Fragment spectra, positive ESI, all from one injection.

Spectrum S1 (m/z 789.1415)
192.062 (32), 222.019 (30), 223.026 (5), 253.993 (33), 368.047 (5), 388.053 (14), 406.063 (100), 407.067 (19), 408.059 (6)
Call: The ion is C32H30F4N6NaO8S2+. Elutes at 3.8 min.

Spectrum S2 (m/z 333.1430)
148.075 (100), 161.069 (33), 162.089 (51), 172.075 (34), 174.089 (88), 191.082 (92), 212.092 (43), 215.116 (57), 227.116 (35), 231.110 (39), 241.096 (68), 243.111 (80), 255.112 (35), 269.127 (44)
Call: Best ion formula, uncertain: C17H21N2O5+. Elutes at 3.9 min.
Peak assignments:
- 148.075 C9H10NO+ loss of C8H11NO4
- 161.069 C9H9N2O+ loss of C8H12O4
- 172.075 C11H10NO+ loss of C6H11NO4
- 174.089 C11H12NO+ loss of C6H9NO4
- 191.082 C10H11N2O2+ loss of C7H10O3
- 212.092 C10H14NO4+ loss of C7H7NO
- 215.116 C13H15N2O+ loss of C4H6O4
- 227.116 C14H15N2O+ loss of C3H6O4
- 231.110 C13H15N2O2+ loss of C4H6O3
- 241.096 C14H13N2O2+ loss of C3H8O3
- 243.111 C14H15N2O2+ loss of C3H6O3
- 255.112 C15H15N2O2+ loss of C2H6O3
- 269.127 C16H17N2O2+ loss of CH2O2 + H2O

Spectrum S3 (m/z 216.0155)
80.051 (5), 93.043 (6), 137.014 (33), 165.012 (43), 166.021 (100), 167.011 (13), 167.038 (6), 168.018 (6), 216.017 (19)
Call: The ion is best explained as C5H6ClF3N3O+. Elutes at 4.0 min.
Peak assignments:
- 93.043 C5H5N2+ loss of HClF3NO
- 166.021 C4H3F3N3O+ loss of CH3Cl

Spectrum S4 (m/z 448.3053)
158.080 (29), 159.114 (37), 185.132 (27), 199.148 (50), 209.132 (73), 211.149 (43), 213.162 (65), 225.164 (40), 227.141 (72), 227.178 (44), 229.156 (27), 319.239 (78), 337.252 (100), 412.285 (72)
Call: Neutral formula C26H43NO6 ([M+H-H2O]+); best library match glycocholic acid, SMILES CC(CCC(=O)NCC(=O)O)C1CCC2C3C(O)CC4CC(O)CCC4(C)C3CC(O)C12C. Elutes at 4.4 min.
Peak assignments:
- 158.080 C7H12NO3+ (*C(C)CCC(=O)NCC(=O)O)
- 159.114 C12H15+
- 185.132 C14H17+
- 199.148 C15H19+
- 209.132 C16H17+
- 211.149 C16H19+
- 213.162 C16H21+
- 225.164 C17H21+
- 227.141 C16H19O+
- 227.178 C17H23+
- 229.156 C16H21O+
- 319.239 C24H31+ loss of C2H11NO5
- 337.252 C24H33O+ loss of C2H9NO4
- 412.285 C26H38NO3+ loss of 2 H2O

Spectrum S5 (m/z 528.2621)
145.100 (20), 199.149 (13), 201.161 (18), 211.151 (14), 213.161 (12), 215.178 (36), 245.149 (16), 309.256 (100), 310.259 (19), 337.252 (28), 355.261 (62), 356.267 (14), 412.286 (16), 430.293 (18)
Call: Likely formula C26H41NO8S ([M+H]+, ion C26H42NO8S+). Class: Steroids and steroid derivatives. Elutes at 4.5 min.
Peak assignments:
- 145.100 C11H13+
- 201.161 C15H21+
- 211.151 C13H23S+
- 213.161 C16H21+
- 215.178 C16H23+
- 412.286 C23H42NO3S+ loss of C3O5
- 430.293 C26H40NO4+ loss of H2O4S
Possible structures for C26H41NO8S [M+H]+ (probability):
- CC(CCC(=O)NCC(=O)O)C1CCC2C3CCC4CC(OS(=O)(=O)O)CCC4(C)C3CC(=O)C12C (in silico) 21%
- not listed 79%

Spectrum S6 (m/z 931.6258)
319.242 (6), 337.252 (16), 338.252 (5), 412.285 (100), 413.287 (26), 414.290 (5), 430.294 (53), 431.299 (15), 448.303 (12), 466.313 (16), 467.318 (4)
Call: The ion is C52H87N2O12+. Elutes at 4.8 min.
Peak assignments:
- 319.242 C24H31+
- 337.252 C24H33O+
- 338.252 C16H36NO6+
- 430.294 C26H40NO4+
Possible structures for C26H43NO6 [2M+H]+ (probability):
- glycocholic acid, CC(CCC(=O)NCC(=O)O)C1CCC2C3C(O)CC4CC(O)CCC4(C)C3CC(O)C12C 30%
- not listed 70%

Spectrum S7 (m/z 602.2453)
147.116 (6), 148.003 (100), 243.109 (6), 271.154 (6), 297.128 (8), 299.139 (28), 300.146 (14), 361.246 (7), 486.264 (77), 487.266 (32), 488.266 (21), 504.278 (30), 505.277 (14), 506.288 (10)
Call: [M+Na]+ of C26H45NO9S2: taurodeoxycholic acid 3-sulfate, CC(CCC(=O)NCCS(=O)(=O)O)C1CCC2C3CCC4CC(OS(=O)(=O)O)CCC4(C)C3CC(O)C12C, or an isomer much like it. Class: Steroids and steroid derivatives. Elutes at 4.9 min.
Peak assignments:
- 504.278 C26H43NNaO5S+ loss of H2O4S
- 506.288 C26H45NNaO5S+ loss of O4S
Possible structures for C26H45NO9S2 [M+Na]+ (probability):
- taurodeoxycholic acid 3-sulfate, CC(CCC(=O)NCCS(=O)(=O)O)C1CCC2C3CCC4CC(OS(=O)(=O)O)CCC4(C)C3CC(O)C12C 34%
- Taurochenodeoxycholic acid 3-sulfate, CC(CCC(=O)NCCS(=O)(=O)O)C1CCC2C3C(O)CC4CC(OS(=O)(=O)O)CCC4(C)C3CCC12C 8%
- Taurochenodeoxycholic acid 7-sulfate, CC(CCC(=O)NCCS(=O)(=O)O)C1CCC2C3C(OS(=O)(=O)O)CC4CC(O)CCC4(C)C3CCC12C 5%
- not listed 53%

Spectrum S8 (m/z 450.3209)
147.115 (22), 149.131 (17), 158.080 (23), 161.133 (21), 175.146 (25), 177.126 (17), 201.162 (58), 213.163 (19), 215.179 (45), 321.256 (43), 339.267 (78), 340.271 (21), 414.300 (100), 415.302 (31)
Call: The ion is C26H44NO5+. Possibly formed in the source. Elutes at 5.3 min.
Peak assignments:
- 147.115 C11H15+
- 149.131 C11H17+
- 158.080 C7H12NO3+
- 161.133 C12H17+
- 175.146 C13H19+
- 177.126 C12H17O+
- 201.162 C15H21+
- 213.163 C16H21+
- 215.179 C16H23+
- 321.256 C24H33+ loss of C2H11NO5
- 339.267 C24H35O+ loss of C2H9NO4
- 414.300 C26H40NO3+ loss of 2 H2O

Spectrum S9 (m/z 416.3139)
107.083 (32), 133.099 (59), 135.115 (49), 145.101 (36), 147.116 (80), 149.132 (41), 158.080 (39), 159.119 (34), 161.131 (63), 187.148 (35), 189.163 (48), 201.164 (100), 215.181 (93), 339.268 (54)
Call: Best ion formula, uncertain: C26H42NO3+. Elutes at 5.3 min.
Peak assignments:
- 133.099 C10H13+
- 135.115 C10H15+
- 145.101 C11H13+
- 147.116 C11H15+
- 149.132 C11H17+
- 158.080 C7H12NO3+
- 161.131 C12H17+
- 187.148 C14H19+
- 189.163 C14H21+
- 201.164 C15H21+
- 215.181 C16H23+
- 339.268 C24H35O+ loss of C2H7NO2

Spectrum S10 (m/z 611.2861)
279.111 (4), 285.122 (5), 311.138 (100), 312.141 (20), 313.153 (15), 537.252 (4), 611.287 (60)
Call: Likely formula C35H38N4O6 ([M+H]+, ion C35H39N4O6+). Elutes at 6.5 min.
Peak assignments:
- 279.111 C17H15N2O2+
- 285.122 C16H17N2O3+
- 537.252 C32H33N4O4+ loss of C3H6O2
- 611.287 precursor
Possible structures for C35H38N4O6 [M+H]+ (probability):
- C=CC1=C(C)C(C=c2[nH]c(=Cc3[nH]c(C=C4NC(=O)C(C)=C4C=C)c(C)c3CCC(=O)OC)c(CCC(=O)OC)c2C)=NC1=O 30%
- C=CC1=C(C)C(C=C2NC(=O)C(CCC(=O)OC)=C2C)=NC1=Cc1[nH]c(C=C2NC(=O)C(CCC(=O)OC)=C2C)c(C=C)c1C 4%
- C=CC1=C(C)C(=O)NC1=Cc1[nH]c(C=c2[nH]c(=CC3=NC(=O)C(C)=C3C=C)c(C)c2CCC(=O)OC)c(CCC(=O)OC)c1C 3%
- not listed 63%

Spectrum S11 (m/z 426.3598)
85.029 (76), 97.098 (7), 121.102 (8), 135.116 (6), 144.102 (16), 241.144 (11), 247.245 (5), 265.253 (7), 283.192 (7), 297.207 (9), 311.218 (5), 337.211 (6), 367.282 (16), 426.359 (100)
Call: [M+H]+ of C25H47NO4. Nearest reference: CAR 18:1; the fit is partial. Elutes at 6.9 min.
Peak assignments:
- 85.029 C4H5O2+
- 135.116 C10H15+
- 144.102 C7H14NO2+
- 241.144 C13H21O4+ loss of C12H27N
- 265.253 C18H33O+ loss of C7H15NO3
- 283.192 C16H27O4+ loss of C9H21N
- 311.218 C18H31O4+ loss of C7H17N
- 367.282 C22H39O4+ loss of C3H9N
- 426.359 precursor

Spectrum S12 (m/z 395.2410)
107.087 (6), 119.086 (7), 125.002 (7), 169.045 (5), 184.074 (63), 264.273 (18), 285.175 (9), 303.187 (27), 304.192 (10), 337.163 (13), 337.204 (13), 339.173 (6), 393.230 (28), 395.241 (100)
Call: Not annotated. Elutes at 7.6 min.

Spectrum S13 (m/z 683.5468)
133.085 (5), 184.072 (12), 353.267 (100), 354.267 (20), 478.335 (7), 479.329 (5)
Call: The ion is C38H76NaO8+. Elutes at 7.7 min.

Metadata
Species: Homo sapiens
Instrument: maXis
Material: plasma
Data set: S aureus infection biomarkers
